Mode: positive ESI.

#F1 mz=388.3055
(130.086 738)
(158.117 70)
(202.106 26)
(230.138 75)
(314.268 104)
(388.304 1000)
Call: Ion formula probably C21H42NO5+. (p = 0.90). Eluted at 8.5 min.
Assigned peaks: 130.086 = C6H12NO2+; 158.117 = C8H16NO2+; 230.138 = C11H20NO4+; 314.268 = C18H36NO3+ (C3H6O2 lost); 388.304 = precursor

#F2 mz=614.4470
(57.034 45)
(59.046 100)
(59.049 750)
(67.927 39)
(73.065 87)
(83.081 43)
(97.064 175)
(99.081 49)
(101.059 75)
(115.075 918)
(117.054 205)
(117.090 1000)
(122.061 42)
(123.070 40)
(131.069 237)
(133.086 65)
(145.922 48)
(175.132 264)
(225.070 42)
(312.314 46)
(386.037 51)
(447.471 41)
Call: Likely formula C30H60O11 ([M+NH4]+, ion C30H64NO11+). (p = 0.91). Eluted at 8.5 min.
Assigned peaks: 57.034 = C3H5O+; 59.049 = C3H7O+; 73.065 = C4H9O+; 97.064 = C6H9O+; 99.081 = C6H11O+; 101.059 = C5H9O2+; 115.075 = C6H11O2+; 117.054 = C5H9O3+; 117.090 = C6H13O2+; 131.069 = C6H11O3+; 133.086 = C6H13O3+; 175.132 = C9H19O3+

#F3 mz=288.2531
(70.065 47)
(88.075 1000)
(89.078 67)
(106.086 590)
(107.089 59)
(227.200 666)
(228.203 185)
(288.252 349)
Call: [M+H]+, C16H33NO3, CCCCCCCCCCCC(=O)N(CCO)CCO, Lauryl diethanolamide [level 2] Chain, branch and double-bond positions are not determined. Eluted at 8.6 min.
Assigned peaks: 70.065 = C4H8N+; 88.075 = C4H10NO+; 106.086 = C4H12NO2+; 227.200 = C14H27O2+ (C2H7NO lost); 288.252 = precursor

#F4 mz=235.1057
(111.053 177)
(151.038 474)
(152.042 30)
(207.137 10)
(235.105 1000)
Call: No annotation. Eluted at 8.9 min.

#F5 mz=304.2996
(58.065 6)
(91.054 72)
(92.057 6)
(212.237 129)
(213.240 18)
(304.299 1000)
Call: [M]+ of C21H38N: Benzododecinium, CCCCCCCCCCCC[N+](C)(C)Cc1ccccc1, or an isomer much like it. (p = 0.97). Eluted at 8.9 min.
Possible structures for C21H38N [M]+ (probability): 97% Benzododecinium, CCCCCCCCCCCC[N+](C)(C)Cc1ccccc1; 3% other
Assigned peaks: 58.065 = C3H8N+; 91.054 = C7H7+; 212.237 = C14H30N+ (C7H8 lost); 304.299 = precursor

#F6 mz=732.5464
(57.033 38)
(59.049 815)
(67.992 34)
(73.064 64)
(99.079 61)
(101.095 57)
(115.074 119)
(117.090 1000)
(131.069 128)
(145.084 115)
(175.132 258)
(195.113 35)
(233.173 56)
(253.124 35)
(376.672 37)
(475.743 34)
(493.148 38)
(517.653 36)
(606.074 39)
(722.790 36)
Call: Best structure, with high confidence: PPG (12), CC(O)COC(C)COC(C)COC(C)COC(C)COC(C)COC(C)COC(C)COC(C)COC(C)COC(C)COC(C)CO (C36H74O13, [M+NH4]+). (p = 0.92). Eluted at 9.0 min.
Possible structures for C36H74O13 [M+NH4]+ (probability): 92% PPG (12), CC(O)COC(C)COC(C)COC(C)COC(C)COC(C)COC(C)COC(C)COC(C)COC(C)COC(C)COC(C)CO; 8% other
Assigned peaks: 59.049 = C3H7O+; 73.064 = C4H9O+; 99.079 = C6H11O+; 101.095 = C6H13O+; 115.074 = C6H11O2+; 117.090 = C6H13O2+; 131.069 = C6H11O3+; 145.084 = C7H13O3+; 175.132 = C9H19O3+; 233.173 = C12H25O4+

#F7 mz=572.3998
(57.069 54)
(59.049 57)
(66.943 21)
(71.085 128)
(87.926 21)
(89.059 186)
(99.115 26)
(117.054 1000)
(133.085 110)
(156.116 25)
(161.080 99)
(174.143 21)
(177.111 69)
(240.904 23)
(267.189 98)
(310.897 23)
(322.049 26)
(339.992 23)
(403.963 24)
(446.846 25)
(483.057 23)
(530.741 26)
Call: Likely formula C27H54O11 ([M+NH4]+, ion C27H58NO11+). (p = 0.97). Eluted at 9.2 min.
Possible structures for C27H54O11 [M+NH4]+ (probability): 50% CCCCCCCCOCCOCCOCCOCCOCCOCCOCCOCCOCC(=O)OC; 50% other
Assigned peaks: 57.069 = C4H9+; 59.049 = C3H7O+; 71.085 = C5H11+; 89.059 = C4H9O2+; 117.054 = C5H9O3+; 133.085 = C6H13O3+; 161.080 = C7H13O4+; 177.111 = C8H17O4+

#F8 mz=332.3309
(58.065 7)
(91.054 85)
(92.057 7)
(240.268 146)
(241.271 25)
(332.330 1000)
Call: [M]+ of C23H42N: Benzyl-dimethyl-tetradecylammonium, CCCCCCCCCCCCCC[N+](C)(C)Cc1ccccc1, or an isomer much like it. (p = 0.96). Eluted at 9.3 min.
Possible structures for C23H42N [M]+ (probability): 96% Benzyl-dimethyl-tetradecylammonium, CCCCCCCCCCCCCC[N+](C)(C)Cc1ccccc1; 4% other
Assigned peaks: 58.065 = C3H8N+; 91.054 = C7H7+; 240.268 = C16H34N+ (C7H8 lost); 332.330 = precursor

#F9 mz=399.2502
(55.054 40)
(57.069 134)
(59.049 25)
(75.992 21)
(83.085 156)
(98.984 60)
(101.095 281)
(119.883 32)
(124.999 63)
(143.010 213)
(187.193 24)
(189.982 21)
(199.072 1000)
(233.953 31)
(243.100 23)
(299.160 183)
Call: C18H39O7P, seen as [M+H]+. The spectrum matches Tri(butoxyethyl)phosphate, C(CCC)OCCOP(=O)(OCCOCCCC)OCCOCCCC (MSI level 2). Eluted at 9.5 min.
Assigned peaks: 57.069 = C4H9+; 59.049 = C3H7O+; 83.085 = C6H11+; 98.984 = H4O4P+; 101.095 = C6H13O+; 124.999 = C2H6O4P+; 143.010 = C2H8O5P+; 199.072 = C6H16O5P+; 299.160 = C12H28O6P+

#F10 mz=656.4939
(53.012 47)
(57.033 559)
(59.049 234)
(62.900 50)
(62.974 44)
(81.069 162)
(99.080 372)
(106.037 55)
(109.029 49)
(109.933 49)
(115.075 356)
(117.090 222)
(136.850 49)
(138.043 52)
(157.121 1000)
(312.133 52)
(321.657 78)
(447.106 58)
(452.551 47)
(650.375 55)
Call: Likely formula C33H66O11 ([M+NH4]+, ion C33H70NO11+). (p = 0.93). Eluted at 9.7 min.
Possible structures for C33H66O11 [M+NH4]+ (probability): 10% C=CCOCC(C)OCC(C)OCC(C)OCC(C)OCC(C)OCC(C)OCC(C)OCC(C)OCC(C)OCC(C)O (in silico); 8% C=CCOC(C)COC(C)COC(C)COC(C)COC(C)COC(C)COC(C)COC(C)COC(C)COC(C)CO (in silico); 3% CCC(C)(C)C(=O)OCC(C)OCC(C)OCC(C)OCC(C)OCC(C)OCC(C)OCC(C)OCC(C)OCC(C)O; 3% C=CCOCCCOCCCOCCCOCCCOCCCOCCCOCCCOCCCOCCCOCC(C)O; 76% other
Assigned peaks: 57.033 = C3H5O+; 59.049 = C3H7O+; 81.069 = C6H9+; 99.080 = C6H11O+; 109.029 = C6H5O2+; 115.075 = C6H11O2+; 117.090 = C6H13O2+; 157.121 = C9H17O2+

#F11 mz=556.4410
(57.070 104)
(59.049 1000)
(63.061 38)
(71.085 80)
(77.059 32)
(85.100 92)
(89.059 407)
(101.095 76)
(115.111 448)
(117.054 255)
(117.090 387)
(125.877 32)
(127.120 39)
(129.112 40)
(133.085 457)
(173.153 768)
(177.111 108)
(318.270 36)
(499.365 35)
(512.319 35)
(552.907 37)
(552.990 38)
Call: Likely formula C28H58O9 ([M+NH4]+, ion C28H62NO9+). (p = 0.95). Eluted at 9.8 min.
Possible structures for C28H58O9 [M+NH4]+ (probability): 49% CCCCOCC(C)OCC(C)OCC(C)OCC(C)OCC(C)OCC(C)OCC(C)OCC(C)O; 8% CCCCOC(C)COC(C)COC(C)COC(C)COC(C)COC(C)COC(C)COC(C)CO; 43% other
Assigned peaks: 57.070 = C4H9+; 59.049 = C3H7O+; 71.085 = C5H11+; 85.100 = C6H13+; 89.059 = C4H9O2+; 101.095 = C6H13O+; 115.111 = C7H15O+; 117.054 = C5H9O3+; 117.090 = C6H13O2+; 133.085 = C6H13O3+; 173.153 = C10H21O2+; 177.111 = C8H17O4+

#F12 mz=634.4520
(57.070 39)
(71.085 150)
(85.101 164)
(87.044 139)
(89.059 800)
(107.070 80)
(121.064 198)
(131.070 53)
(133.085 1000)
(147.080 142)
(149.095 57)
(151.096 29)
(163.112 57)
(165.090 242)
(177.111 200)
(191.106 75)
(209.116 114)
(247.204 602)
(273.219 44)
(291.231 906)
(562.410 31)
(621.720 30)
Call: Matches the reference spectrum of Nonoxynol-9. Formula C33H60O10, ion [M+NH4]+, structure CCCCCCCCCc1ccc(OCCOCCOCCOCCOCCOCCOCCOCCOCCO)cc1. Eluted at 9.9 min.
Assigned peaks: 57.070 = C4H9+ (*CCCC); 71.085 = C5H11+ (*CCCCC); 85.101 = C6H13+ (*CCCCCC); 87.044 = C4H7O2+; 89.059 = C4H9O2+ (*CCOCCO); 107.070 = C4H11O3+ (*OCCOCCO); 121.064 = C8H9O+; 131.070 = C6H11O3+; 133.085 = C6H13O3+ (*CCOCCOCCO); 147.080 = C10H11O+; 149.095 = C10H13O+; 163.112 = C11H15O+; 165.090 = C10H13O2+; 177.111 = C8H17O4+ (*CCOCCOCCOCCO); 191.106 = C12H15O2+; 209.116 = C12H17O3+; 247.204 = C17H27O+ (*CCOc1ccc(CCCCCCCCC)cc1); 273.219 = C19H29O+; 291.231 = C19H31O2+ (*CCOCCOc1ccc(CCCCCCCCC)cc1)

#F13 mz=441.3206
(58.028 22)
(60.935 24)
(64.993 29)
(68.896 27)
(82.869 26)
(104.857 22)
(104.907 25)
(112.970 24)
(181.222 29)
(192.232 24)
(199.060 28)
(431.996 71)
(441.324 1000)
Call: No annotation. Eluted at 9.9 min.

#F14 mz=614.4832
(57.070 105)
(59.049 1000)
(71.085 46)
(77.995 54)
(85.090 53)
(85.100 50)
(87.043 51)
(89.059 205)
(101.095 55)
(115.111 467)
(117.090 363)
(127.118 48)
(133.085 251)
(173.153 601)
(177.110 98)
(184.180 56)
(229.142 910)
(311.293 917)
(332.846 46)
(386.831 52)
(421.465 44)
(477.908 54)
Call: Likely formula C31H64O10 ([M+NH4]+, ion C31H68NO10+). (p = 0.96). Eluted at 10.0 min.
Assigned peaks: 57.070 = C4H9+; 59.049 = C3H7O+; 71.085 = C5H11+; 85.100 = C6H13+; 87.043 = C4H7O2+; 89.059 = C4H9O2+; 101.095 = C6H13O+; 115.111 = C7H15O+; 117.090 = C6H13O2+; 133.085 = C6H13O3+; 173.153 = C10H21O2+; 177.110 = C8H17O4+; 229.142 = C12H21O4+; 311.293 = C20H39O2+

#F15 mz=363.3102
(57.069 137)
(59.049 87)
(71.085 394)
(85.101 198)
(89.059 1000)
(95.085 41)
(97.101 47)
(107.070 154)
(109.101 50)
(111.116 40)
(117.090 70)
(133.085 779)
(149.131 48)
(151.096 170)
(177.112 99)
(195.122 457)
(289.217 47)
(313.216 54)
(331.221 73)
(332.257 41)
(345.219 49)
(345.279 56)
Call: Tentative: 3,6,9,12-Tetraoxatetracosan-1-ol (C20H42O5, [M+H]+), C(COCCOCCOCCO)OCCCCCCCCCCCC, or a close isomer. The spectrum does not place double bonds or branches. Eluted at 10.1 min.
Assigned peaks: 57.069 = C4H9+; 71.085 = C5H11+; 85.101 = C6H13+; 97.101 = C7H13+; 107.070 = C4H11O3+; 111.116 = C8H15+; 117.090 = C6H13O2+; 151.096 = C6H15O4+; 195.122 = C8H19O5+

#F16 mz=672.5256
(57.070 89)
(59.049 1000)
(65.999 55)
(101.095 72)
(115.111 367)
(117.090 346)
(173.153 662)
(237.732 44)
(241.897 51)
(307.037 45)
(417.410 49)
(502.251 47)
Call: Likely formula C34H70O11 ([M+NH4]+, ion C34H74NO11+). (p = 0.96). Eluted at 10.3 min.
Possible structures for C34H70O11 [M+NH4]+ (probability): 20% CCCCOC(C)COC(C)COC(C)COC(C)COC(C)COC(C)COC(C)COC(C)COC(C)COC(C)CO; 18% CCCCOCC(C)OCC(C)OCC(C)OCC(C)OCC(C)OCC(C)OCC(C)OCC(C)OCC(C)OCC(C)O (in silico); 62% other
Assigned peaks: 57.070 = C4H9+; 59.049 = C3H7O+; 101.095 = C6H13O+; 115.111 = C7H15O+; 117.090 = C6H13O2+; 173.153 = C10H21O2+

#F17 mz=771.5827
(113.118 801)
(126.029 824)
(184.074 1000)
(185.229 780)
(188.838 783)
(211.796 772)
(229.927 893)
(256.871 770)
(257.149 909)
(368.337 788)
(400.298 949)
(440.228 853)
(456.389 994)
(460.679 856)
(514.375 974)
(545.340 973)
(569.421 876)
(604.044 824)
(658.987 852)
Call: Not annotated. Eluted at 10.7 min.

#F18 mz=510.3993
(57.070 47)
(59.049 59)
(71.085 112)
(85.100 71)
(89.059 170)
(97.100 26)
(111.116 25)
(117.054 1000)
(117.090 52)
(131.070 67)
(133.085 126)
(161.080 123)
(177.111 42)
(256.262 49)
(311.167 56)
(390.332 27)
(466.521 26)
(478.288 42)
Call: Likely formula C26H52O8 ([M+NH4]+, ion C26H56NO8+). (p = 0.97). Eluted at 10.7 min.
Possible structures for C26H52O8 [M+NH4]+ (probability): 44% CCCCCCCCCCCCCOCCOCCOCCOCCOCCOCC(=O)OC; 5% CCCCCCCCCCCCCOCCOCCOCCOCCOCCOCCC(=O)O; 51% other
Assigned peaks: 57.070 = C4H9+; 59.049 = C3H7O+; 71.085 = C5H11+; 85.100 = C6H13+; 89.059 = C4H9O2+; 117.054 = C5H9O3+; 117.090 = C6H13O2+; 131.070 = C6H11O3+; 133.085 = C6H13O3+; 161.080 = C7H13O4+; 177.111 = C8H17O4+; 256.262 = C16H34NO+

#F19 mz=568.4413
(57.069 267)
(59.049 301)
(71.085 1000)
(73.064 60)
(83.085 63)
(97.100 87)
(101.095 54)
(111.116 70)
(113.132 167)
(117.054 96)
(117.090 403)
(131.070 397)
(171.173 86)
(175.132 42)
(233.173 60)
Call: Likely formula C29H58O9 ([M+NH4]+, ion C29H62NO9+). (p = 0.98). Eluted at 10.8 min.
Assigned peaks: 57.069 = C4H9+; 59.049 = C3H7O+; 71.085 = C5H11+; 73.064 = C4H9O+; 83.085 = C6H11+; 97.100 = C7H13+; 101.095 = C6H13O+; 111.116 = C8H15+; 113.132 = C8H17+; 117.054 = C5H9O3+; 117.090 = C6H13O2+; 131.070 = C6H11O3+; 171.173 = C11H23O+; 175.132 = C9H19O3+; 233.173 = C12H25O4+

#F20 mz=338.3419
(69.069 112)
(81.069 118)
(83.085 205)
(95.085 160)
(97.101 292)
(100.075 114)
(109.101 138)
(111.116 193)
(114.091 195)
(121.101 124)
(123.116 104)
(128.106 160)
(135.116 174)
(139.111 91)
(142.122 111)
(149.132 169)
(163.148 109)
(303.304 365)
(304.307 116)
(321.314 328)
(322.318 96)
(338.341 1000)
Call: Lipid FA 22:1 amide (C22H43NO, [M+H]+), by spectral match. The chain is known only by its carbons and double bonds. Eluted at 11.5 min.
Assigned peaks: 81.069 = C6H9+; 83.085 = C6H11+; 95.085 = C7H11+; 97.101 = C7H13+; 100.075 = C5H10NO+; 109.101 = C8H13+; 111.116 = C8H15+; 114.091 = C6H12NO+; 121.101 = C9H13+; 123.116 = C9H15+; 128.106 = C7H14NO+; 135.116 = C10H15+; 139.111 = C9H15O+; 142.122 = C8H16NO+; 149.132 = C11H17+; 163.148 = C12H19+; 303.304 = C22H39+ (H2O + NH3 lost); 321.314 = C22H41O+ (NH3 lost); 338.341 = precursor

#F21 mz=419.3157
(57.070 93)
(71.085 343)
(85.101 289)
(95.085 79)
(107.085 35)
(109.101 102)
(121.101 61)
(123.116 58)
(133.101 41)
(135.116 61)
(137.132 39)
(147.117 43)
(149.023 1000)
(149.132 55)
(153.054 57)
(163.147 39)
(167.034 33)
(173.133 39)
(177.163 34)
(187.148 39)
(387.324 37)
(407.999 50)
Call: [M+H]+ of C26H42O4: Diisononyl phthalate, CC(C)CCCCCCOC(=O)c1ccccc1C(=O)OCCCCCCC(C)C, or an isomer much like it. Likely class: Benzene and substituted derivatives. (p = 0.93). Eluted at 11.6 min.
Possible structures for C26H42O4 [M+H]+ (probability): 44% Diisononyl phthalate, CC(C)CCCCCCOC(=O)c1ccccc1C(=O)OCCCCCCC(C)C; 8% Dinonyl phthalate, CCCCCCCCCOC(=O)c1ccccc1C(=O)OCCCCCCCCC; 6% 2-(16-methylheptadecoxycarbonyl)benzoic acid, CC(C)CCCCCCCCCCCCCCCOC(=O)c1ccccc1C(=O)O; 5% Octyl decyl phthalate, CCCCCCCCCCOC(=O)c1ccccc1C(=O)OCCCCCCCC; 4% 2-(15-methylheptadecoxycarbonyl)benzoic acid, CCC(C)CCCCCCCCCCCCCCOC(=O)c1ccccc1C(=O)O; 33% other
Assigned peaks: 57.070 = C4H9+; 71.085 = C5H11+; 85.101 = C6H13+; 95.085 = C7H11+; 109.101 = C8H13+; 121.101 = C9H13+; 123.116 = C9H15+; 133.101 = C10H13+; 135.116 = C10H15+; 149.023 = C8H5O3+; 149.132 = C11H17+; 153.054 = C8H9O3+

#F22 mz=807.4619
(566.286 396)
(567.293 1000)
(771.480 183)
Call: No annotation. Eluted at 12.3 min.

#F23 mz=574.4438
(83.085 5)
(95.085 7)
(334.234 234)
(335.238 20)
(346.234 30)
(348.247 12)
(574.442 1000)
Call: Likely formula C33H61NO5 ([M+Na]+, ion C33H61NNaO5+). (p = 0.99). Eluted at 12.6 min.
Possible structures for C33H61NO5 [M+Na]+ (probability): 24% CC(C)CCCCCCCC=CCCC(=O)OC(CCCCCCCCCCC(C)C)CC(=O)NCC(=O)O; 13% 2-[8-[(Z)-pentadec-9-enoyl]oxyhexadecanoylamino]acetic acid, CCCCCC=CCCCCCCCC(=O)OC(CCCCCCCC)CCCCCCC(=O)NCC(=O)O; 63% other
Assigned peaks: 334.234 = C18H33NNaO3+; 346.234 = C19H33NNaO3+; 574.442 = precursor

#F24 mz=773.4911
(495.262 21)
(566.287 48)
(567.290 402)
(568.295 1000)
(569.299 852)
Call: Not annotated. Eluted at 12.6 min.

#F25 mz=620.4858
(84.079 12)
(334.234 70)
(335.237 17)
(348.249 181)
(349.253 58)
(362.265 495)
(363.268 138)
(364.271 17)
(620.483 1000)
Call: Unassigned. Eluted at 12.8 min.

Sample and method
Source given for the study: environmental samples
Mass spectrometer: LTQ Orbitrap Elite
Run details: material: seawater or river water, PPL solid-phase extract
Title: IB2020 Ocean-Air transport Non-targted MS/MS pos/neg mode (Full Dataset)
